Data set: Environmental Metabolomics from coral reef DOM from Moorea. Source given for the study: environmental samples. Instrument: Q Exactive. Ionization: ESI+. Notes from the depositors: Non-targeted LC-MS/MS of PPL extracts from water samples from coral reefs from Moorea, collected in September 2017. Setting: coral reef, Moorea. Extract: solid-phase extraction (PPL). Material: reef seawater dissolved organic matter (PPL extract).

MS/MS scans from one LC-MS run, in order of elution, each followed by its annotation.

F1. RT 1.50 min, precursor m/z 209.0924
87.0442 | 8%
94.0653 | 100% C6H8N+ (*c1ccccc1N)
99.0078 | 13% C4H3O3+
103.0392 | 8%
104.0494 | 5% C7H6N+
118.0652 | 18% C8H8N+
120.0445 | 23% C7H6NO+ (*C(=O)c1ccccc1N)
132.0446 | 6% C8H6NO+
135.0807 | 3%
136.0759 | 46% C8H10NO+ (*CC(=O)c1ccccc1N)
146.0603 | 76% C9H8NO+
149.0606 | 4%
149.0965 | 4%
150.0549 | 33% C8H8NO2+
163.0864 | 10% C9H11N2O+
164.0708 | 11% C9H10NO2+
174.0552 | 41% C10H8NO2+
191.0830 | 5%
191.1187 | 4%
192.0658 | 74% C10H10NO3+
209.0949 | 13%
Assignment: Kynurenine, C10H12N2O3, [M+H]+, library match (level 2). SMILES Nc1ccccc1C(=O)CC(N)C(=O)O

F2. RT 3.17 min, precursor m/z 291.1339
75.0443 | 6%
118.0653 | 5% C8H8N+
132.0656 | 3%
132.0810 | 4% C9H10N+
144.0809 | 7% C10H10N+
146.0602 | 45% C9H8NO+
160.0608 | 9% C6H10NO4+
187.0871 | 7%
188.0707 | 100% C11H10NO2+
231.1162 | 4%
245.1319 | 4%
255.0780 | 3%
259.1080 | 4%
273.0872 | 5%
273.1238 | 8%
273.1599 | 4%
274.1075 | 4%
291.1340 | 48% C15H19N2O4+ precursor
Assignment: Level 3: C15H18N2O4 | [M+H]+ | CCC(NC(Cc1c[nH]c2ccccc12)C(=O)O)C(=O)O or isomer

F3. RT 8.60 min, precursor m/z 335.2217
81.0701 | 3%
95.0855 | 3%
107.0856 | 3% C8H11+
109.1013 | 29% C8H13+
119.0855 | 3% C9H11+
133.0649 | 6%
145.1012 | 6% C11H13+
147.1169 | 7% C11H15+
159.1171 | 4% C12H15+
163.1119 | 3% C11H15O+
171.1169 | 3% C13H15+
173.1325 | 4% C13H17+
181.1224 | 5%
187.1481 | 7% C14H19+
197.1325 | 12%
209.1173 | 6%
211.1485 | 5%
215.1433 | 8%
227.1797 | 3% C17H23+
243.1383 | 11%
243.2108 | 28% C18H27+
253.1952 | 20% C19H25+
271.2057 | 100% C19H27O+
289.2160 | 9% C19H29O2+
299.2000 | 6% C20H27O2+
317.2106 | 13% C20H29O3+
335.2216 | 18% C20H31O4+ precursor
Assignment: [M+H]+ of C20H30O4; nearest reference C=CC1(C)CC(O)C2(CCC3C(C)(C(=O)O)CCCC3(C)C2=O)C1, or a close isomer.

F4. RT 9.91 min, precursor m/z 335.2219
109.1014 | 4% C8H13+
187.1120 | 5%
187.1485 | 3% C14H19+
215.1434 | 9%
243.2111 | 27% C18H27+
271.2059 | 100% C19H27O+
299.2007 | 8% C20H27O2+
317.2115 | 17% C20H29O3+
335.2204 | 5% C20H31O4+ precursor
Assignment: [M+H]+ of C20H30O4; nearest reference C=CC1(C)CC(O)C2(CCC3C(C)(C(=O)O)CCCC3(C)C2=O)C1, or a close isomer.
